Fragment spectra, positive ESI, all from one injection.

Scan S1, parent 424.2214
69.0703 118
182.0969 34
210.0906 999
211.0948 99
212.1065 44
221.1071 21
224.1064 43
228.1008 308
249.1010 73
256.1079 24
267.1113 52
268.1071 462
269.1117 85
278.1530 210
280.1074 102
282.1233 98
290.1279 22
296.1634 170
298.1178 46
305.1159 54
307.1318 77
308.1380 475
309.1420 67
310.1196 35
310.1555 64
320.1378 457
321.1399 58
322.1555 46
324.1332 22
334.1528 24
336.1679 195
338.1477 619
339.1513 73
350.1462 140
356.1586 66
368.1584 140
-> Ion C24H30N3O4+, likely [M+H]+ of C24H29N3O4; structure open. Estimated probability 0.97. tR 8.3 min.
Annotated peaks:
  69.0703: C5H9+
  210.0906: C14H12NO+
  212.1065: C14H14NO+
  224.1064: C15H14NO+
  228.1008: C14H14NO2+
  268.1071: C15H14N3O2+
  278.1530: C19H20NO+
  280.1074: C16H14N3O2+
  282.1233: C16H16N3O2+
  296.1634: C19H22NO2+
  298.1178: C16H16N3O3+
  307.1318: C20H19O3+
  308.1380: C18H18N3O2+
  310.1555: C18H20N3O2+
  322.1555: C19H20N3O2+

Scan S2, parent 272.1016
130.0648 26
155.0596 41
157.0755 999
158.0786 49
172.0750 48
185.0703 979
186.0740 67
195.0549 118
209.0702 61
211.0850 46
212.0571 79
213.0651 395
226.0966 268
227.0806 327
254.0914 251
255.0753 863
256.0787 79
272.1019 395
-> The ion is C14H14N3O3+. Estimated probability 0.99. tR 8.4 min.
Annotated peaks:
  155.0596: C10H7N2+
  157.0755: C10H9N2+
  172.0750: C11H10NO+
  185.0703: C11H9N2O+ (C3H5NO2 lost)
  195.0549: C12H7N2O+ (C2H7NO2 lost)
  209.0702: C13H9N2O+ (CH5NO2 lost)
  213.0651: C12H9N2O2+ (C2H5NO lost)
  226.0966: C13H12N3O+ (CH2O2 lost)
  227.0806: C13H11N2O2+ (CH3NO lost)
  254.0914: C14H12N3O2+ (H2O lost)
  255.0753: C14H11N2O3+ (NH3 lost)
  272.1019: precursor

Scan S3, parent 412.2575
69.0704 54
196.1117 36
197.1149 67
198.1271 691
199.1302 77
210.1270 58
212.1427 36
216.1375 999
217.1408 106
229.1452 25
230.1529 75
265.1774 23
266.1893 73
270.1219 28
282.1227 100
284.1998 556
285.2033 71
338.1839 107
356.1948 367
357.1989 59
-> Ion C24H34N3O3+, likely [M+H]+ of C24H33N3O3; structure open. Class: Carboxylic acids and derivatives. Estimated probability 0.99. tR 8.4 min.
Annotated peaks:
  69.0704: C5H9+
  198.1271: C14H16N+
  210.1270: C15H16N+
  216.1375: C14H18NO+
  230.1529: C15H20NO+
  266.1893: C19H24N+
  282.1227: C16H16N3O2+
  284.1998: C19H26NO+

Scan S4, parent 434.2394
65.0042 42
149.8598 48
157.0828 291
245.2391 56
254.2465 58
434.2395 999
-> Ion C24H33N3NaO3+, likely [M+Na]+ of C24H33N3O3; structure open. Class: Carboxylic acids and derivatives. This ion alone may not settle the call. Estimated probability 0.92. tR 8.4 min.
Annotated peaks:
  157.0828: C6H14NaO3+
  434.2395: precursor

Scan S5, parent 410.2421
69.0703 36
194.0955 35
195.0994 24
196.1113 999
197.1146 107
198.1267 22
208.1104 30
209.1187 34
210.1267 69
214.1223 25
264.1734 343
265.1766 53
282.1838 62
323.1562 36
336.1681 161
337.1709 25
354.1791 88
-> Ion C24H32N3O3+, likely [M+H]+ of C24H31N3O3; structure open. Estimated probability 0.98. tR 8.5 min.
Annotated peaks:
  196.1113: C14H14N+
  210.1267: C15H16N+

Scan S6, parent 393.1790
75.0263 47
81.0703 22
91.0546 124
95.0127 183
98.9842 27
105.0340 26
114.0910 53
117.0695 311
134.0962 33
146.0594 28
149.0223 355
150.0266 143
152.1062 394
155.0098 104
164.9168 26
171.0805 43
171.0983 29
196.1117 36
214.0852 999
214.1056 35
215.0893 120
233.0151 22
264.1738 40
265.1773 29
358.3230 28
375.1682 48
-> Ion C23H25N2O4+, likely [M+H]+ of C23H24N2O4; structure open. Class: Carboxylic acids and derivatives. Estimated probability 1.00. tR 8.5 min.
Annotated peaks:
  91.0546: C7H7+
  95.0127: C5H3O2+
  114.0910: C6H12NO+
  117.0695: C9H9+
  149.0223: C8H5O3+
  152.1062: C9H14NO+
  171.0805: C12H11O+
  214.0852: C13H12NO2+
  264.1738: C19H22N+
Possible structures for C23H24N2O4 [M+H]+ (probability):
  0.20 O=C(NC(Cc1ccccc1)C(=O)NC(CO)Cc1ccccc1)c1ccco1 (in silico)
  0.80 none of these

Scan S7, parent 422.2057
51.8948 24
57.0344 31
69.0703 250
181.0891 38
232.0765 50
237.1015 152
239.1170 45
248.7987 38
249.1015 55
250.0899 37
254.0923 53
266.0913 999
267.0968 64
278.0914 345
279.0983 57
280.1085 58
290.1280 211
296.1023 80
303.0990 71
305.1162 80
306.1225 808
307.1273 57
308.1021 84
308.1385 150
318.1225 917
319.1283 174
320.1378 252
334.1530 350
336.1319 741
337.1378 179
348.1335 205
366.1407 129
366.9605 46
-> Ion C24H28N3O4+, likely [M+H]+ of C24H27N3O4; structure open. Class: Indoles and derivatives. Estimated probability 0.99. tR 8.6 min.
Annotated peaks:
  69.0703: C5H9+
  232.0765: C16H10NO+
  237.1015: C15H13N2O+
  239.1170: C15H15N2O+
  249.1015: C16H13N2O+
  254.0923: C14H12N3O2+
  266.0913: C15H12N3O2+
  278.0914: C16H12N3O2+
  280.1085: C16H14N3O2+
  290.1280: C18H16N3O+
  296.1023: C16H14N3O3+
  305.1162: C20H17O3+
  306.1225: C18H16N3O2+
  308.1021: C17H14N3O3+
  308.1385: C18H18N3O2+
  318.1225: C19H16N3O2+
  348.1335: C20H18N3O3+ (C4H10O lost)

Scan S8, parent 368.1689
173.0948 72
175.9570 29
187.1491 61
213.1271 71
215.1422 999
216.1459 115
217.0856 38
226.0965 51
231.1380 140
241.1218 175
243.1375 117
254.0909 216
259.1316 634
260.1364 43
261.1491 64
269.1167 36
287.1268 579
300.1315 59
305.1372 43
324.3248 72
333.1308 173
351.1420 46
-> Ion C18H26NO7+, likely [M+NH4]+ of C18H22O7; structure open. Estimated probability 0.99. tR 8.8 min.
Annotated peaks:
  213.1271: C15H17O+
  215.1422: C15H19O+
  231.1380: C15H19O2+
  241.1218: C16H17O2+
  243.1375: C16H19O2+
  261.1491: C16H21O3+
  287.1268: C17H19O4+ (CH7NO3 lost)
  305.1372: C17H21O5+ (CH5NO2 lost)

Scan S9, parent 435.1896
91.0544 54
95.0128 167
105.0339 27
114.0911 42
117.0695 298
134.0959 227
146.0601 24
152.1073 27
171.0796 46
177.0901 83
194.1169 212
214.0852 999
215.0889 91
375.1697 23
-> The ion is C25H27N2O5+. Estimated probability 1.00. tR 8.8 min.
Annotated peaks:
  91.0544: C7H7+
  95.0128: C5H3O2+
  114.0911: C6H12NO+
  117.0695: C9H9+
  134.0959: C9H12N+
  171.0796: C12H11O+
  177.0901: C11H13O2+
  194.1169: C11H16NO2+
  214.0852: C13H12NO2+

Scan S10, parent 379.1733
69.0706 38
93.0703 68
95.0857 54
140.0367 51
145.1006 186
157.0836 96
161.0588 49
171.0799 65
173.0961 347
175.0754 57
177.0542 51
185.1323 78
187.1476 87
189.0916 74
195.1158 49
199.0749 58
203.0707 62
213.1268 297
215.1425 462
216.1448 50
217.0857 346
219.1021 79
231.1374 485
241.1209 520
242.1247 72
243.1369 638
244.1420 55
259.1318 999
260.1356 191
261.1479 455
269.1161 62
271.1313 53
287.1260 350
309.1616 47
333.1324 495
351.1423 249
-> Ion C20H27O7+, likely [M+H]+ of C20H26O7; structure open. Estimated probability 0.97. tR 8.8 min.
Annotated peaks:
  93.0703: C7H9+
  95.0857: C7H11+
  145.1006: C11H13+
  161.0588: C10H9O2+
  171.0799: C12H11O+
  173.0961: C12H13O+
  175.0754: C11H11O2+
  177.0542: C10H9O3+
  185.1323: C14H17+
  187.1476: C14H19+
  189.0916: C12H13O2+
  195.1158: C15H15+
  199.0749: C13H11O2+
  203.0707: C12H11O3+
  213.1268: C15H17O+
  215.1425: C15H19O+
  217.0857: C13H13O3+
  219.1021: C13H15O3+
  231.1374: C15H19O2+
  243.1369: C16H19O2+
  259.1318: C16H19O3+
  261.1479: C16H21O3+
  269.1161: C17H17O3+
  333.1324: C18H21O6+ (C2H6O lost)
  351.1423: C18H23O7+ (C2H4 lost)

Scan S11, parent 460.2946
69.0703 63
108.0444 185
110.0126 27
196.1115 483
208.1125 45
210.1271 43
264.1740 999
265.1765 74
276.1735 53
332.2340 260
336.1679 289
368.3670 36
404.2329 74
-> Ion C29H38N3O2+, likely [M+H]+ of C29H37N3O2; structure open. Estimated probability 0.95. tR 8.9 min.
Annotated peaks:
  69.0703: C5H9+
  108.0444: C6H6NO+
  196.1115: C14H14N+
  208.1125: C15H14N+
  210.1271: C15H16N+
  264.1740: C19H22N+
  276.1735: C20H22N+
  332.2340: C19H30N3O2+
  404.2329: C25H30N3O2+ (C4H8 lost)

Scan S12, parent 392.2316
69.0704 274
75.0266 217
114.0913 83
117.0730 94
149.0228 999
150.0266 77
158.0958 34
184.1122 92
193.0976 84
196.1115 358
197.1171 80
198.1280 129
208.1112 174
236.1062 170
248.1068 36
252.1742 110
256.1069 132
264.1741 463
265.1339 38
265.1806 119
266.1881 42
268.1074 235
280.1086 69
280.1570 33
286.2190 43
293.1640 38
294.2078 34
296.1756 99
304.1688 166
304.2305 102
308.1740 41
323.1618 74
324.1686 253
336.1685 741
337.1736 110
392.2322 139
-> Ion C24H30N3O2+, likely [M+H]+ of C24H29N3O2; structure open. Class: Carboxylic acids and derivatives. Estimated probability 0.99. tR 8.9 min.
Annotated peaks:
  69.0704: C5H9+
  114.0913: C6H12NO+
  184.1122: C13H14N+
  193.0976: C10H13N2O2+
  196.1115: C14H14N+
  198.1280: C14H16N+
  208.1112: C15H14N+
  236.1062: C16H14NO+
  252.1742: C18H22N+
  256.1069: C14H14N3O2+
  264.1741: C19H22N+
  268.1074: C15H14N3O2+
  280.1086: C16H14N3O2+
  296.1756: C18H22N3O+ (C6H8O lost)
  304.1688: C21H22NO+ (C3H8N2O lost)
  392.2322: precursor
Possible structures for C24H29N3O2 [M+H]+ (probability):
  0.07 Neoechinulin D, C=CC(C)(C)c1[nH]c2cc(CC=C(C)C)ccc2c1C=C1N=C(O)C(C)N=C1O
  0.06 isoechinulin A, C=CC(C)(C)c1[nH]c2ccc(CC=C(C)C)cc2c1C=C1NC(=O)C(C)NC1=O
  0.03 variecolorin G, C=CC(C)(C)c1[nH]c2c(CC=C(C)C)cccc2c1C=C1N=C(O)C(C)N=C1O
  0.84 none of these

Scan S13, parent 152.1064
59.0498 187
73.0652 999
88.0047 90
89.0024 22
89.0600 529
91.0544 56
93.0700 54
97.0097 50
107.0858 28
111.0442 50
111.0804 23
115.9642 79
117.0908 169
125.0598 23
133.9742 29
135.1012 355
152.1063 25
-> The ion is C9H14NO+. Estimated probability 0.94. tR 8.9 min.
Annotated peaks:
  59.0498: C3H7O+ (C6H7N lost)
  73.0652: C4H9O+ (C5H5N lost)
  91.0544: C7H7+ (C2H7NO lost)
  93.0700: C7H9+ (C2H5NO lost)
  152.1063: precursor

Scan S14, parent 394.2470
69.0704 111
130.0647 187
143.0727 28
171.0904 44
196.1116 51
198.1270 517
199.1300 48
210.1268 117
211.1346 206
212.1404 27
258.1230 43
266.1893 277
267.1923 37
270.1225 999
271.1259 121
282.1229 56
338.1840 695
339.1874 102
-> Ion C24H32N3O2+, likely [M+H]+ of C24H31N3O2; structure open. Class: Carboxylic acids and derivatives. Estimated probability 1.00. tR 8.9 min.
Annotated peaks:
  69.0704: C5H9+
  130.0647: C9H8N+
  196.1116: C14H14N+
  198.1270: C14H16N+
  210.1268: C15H16N+
  211.1346: C15H17N+•
  258.1230: C14H16N3O2+
  266.1893: C19H24N+
  270.1225: C15H16N3O2+
  282.1229: C16H16N3O2+
Possible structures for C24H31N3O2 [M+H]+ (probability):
  0.24 tardioxopiperazine A, C=CC(C)(C)c1[nH]c2ccc(CC=C(C)C)cc2c1CC1N=C(O)C(C)N=C1O
  0.20 C=CC(C)(C)c1[nH]c2c(CC=C(C)C)cccc2c1CC1NC(=O)C(C)NC1=O
  0.05 CC(C)=CCC12CC3C(=O)NC(C)C(=O)N3C1(CC=C(C)C)Nc1ccccc12
  0.04 CC(C)=CCN1c2ccccc2C2(CC=C(C)C)CC3C(=O)NC(C)C(=O)N3C12
  0.47 none of these

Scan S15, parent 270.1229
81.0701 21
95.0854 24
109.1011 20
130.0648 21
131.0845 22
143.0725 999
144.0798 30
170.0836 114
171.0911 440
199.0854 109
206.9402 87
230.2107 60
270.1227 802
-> Ion C15H16N3O2+, likely [M+H]+ of C15H15N3O2; structure open. Estimated probability 0.96. tR 9.0 min.
Annotated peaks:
  143.0725: C10H9N+•
  170.0836: C11H10N2+•
  171.0911: C11H11N2+ (C4H5NO2 lost)
  270.1227: precursor
Possible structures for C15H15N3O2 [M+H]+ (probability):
  0.25 CC1NC(=O)C2Cc3c([nH]c4ccccc34)CN2C1=O
  0.75 none of these

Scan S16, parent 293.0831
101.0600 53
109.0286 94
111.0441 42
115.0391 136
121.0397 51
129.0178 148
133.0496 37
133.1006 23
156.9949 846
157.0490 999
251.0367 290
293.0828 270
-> The ion is C15H17O4S+. Class: Benzene and substituted derivatives. Estimated probability 0.91. tR 9.0 min.
Annotated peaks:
  101.0600: C5H9O2+
  109.0286: C6H5O2+
  111.0441: C6H7O2+
  115.0391: C5H7O3+
  129.0178: C5H5O4+
  156.9949: C6H5O3S+
  157.0490: C7H9O4+
  251.0367: C12H11O4S+ (C3H6 lost)
  293.0828: precursor

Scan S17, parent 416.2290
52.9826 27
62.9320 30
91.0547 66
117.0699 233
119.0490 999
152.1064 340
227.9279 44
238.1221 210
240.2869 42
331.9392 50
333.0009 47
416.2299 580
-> Ion C24H31N3NaO2+, likely [M+Na]+ of C24H31N3O2; structure open. This ion alone may not settle the call. Estimated probability 0.92. tR 9.0 min.
Annotated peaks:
  91.0547: C7H7+
  117.0699: C9H9+
  119.0490: C8H7O+
  152.1064: C9H14NO+
  238.1221: C16H16NO+
  416.2299: precursor

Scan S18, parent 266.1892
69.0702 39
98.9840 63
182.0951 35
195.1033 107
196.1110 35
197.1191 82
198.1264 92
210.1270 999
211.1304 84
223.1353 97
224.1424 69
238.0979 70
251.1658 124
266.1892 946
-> Ion C19H24N+, likely [M+H]+ of C19H23N; structure open. Estimated probability 0.90. tR 9.0 min.
Annotated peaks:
  195.1033: C14H13N+•
  210.1270: C15H16N+ (C4H8 lost)
  224.1424: C16H18N+ (C3H6 lost)
  251.1658: C18H21N+•
  266.1892: precursor

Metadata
Listed for the study as a whole: Bacteria, Fungi
MS platform: Q Exactive Plus
Study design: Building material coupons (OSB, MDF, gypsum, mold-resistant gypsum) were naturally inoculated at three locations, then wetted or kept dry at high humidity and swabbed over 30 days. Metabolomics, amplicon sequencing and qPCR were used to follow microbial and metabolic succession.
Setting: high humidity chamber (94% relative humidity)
Material: building material coupon swab
Data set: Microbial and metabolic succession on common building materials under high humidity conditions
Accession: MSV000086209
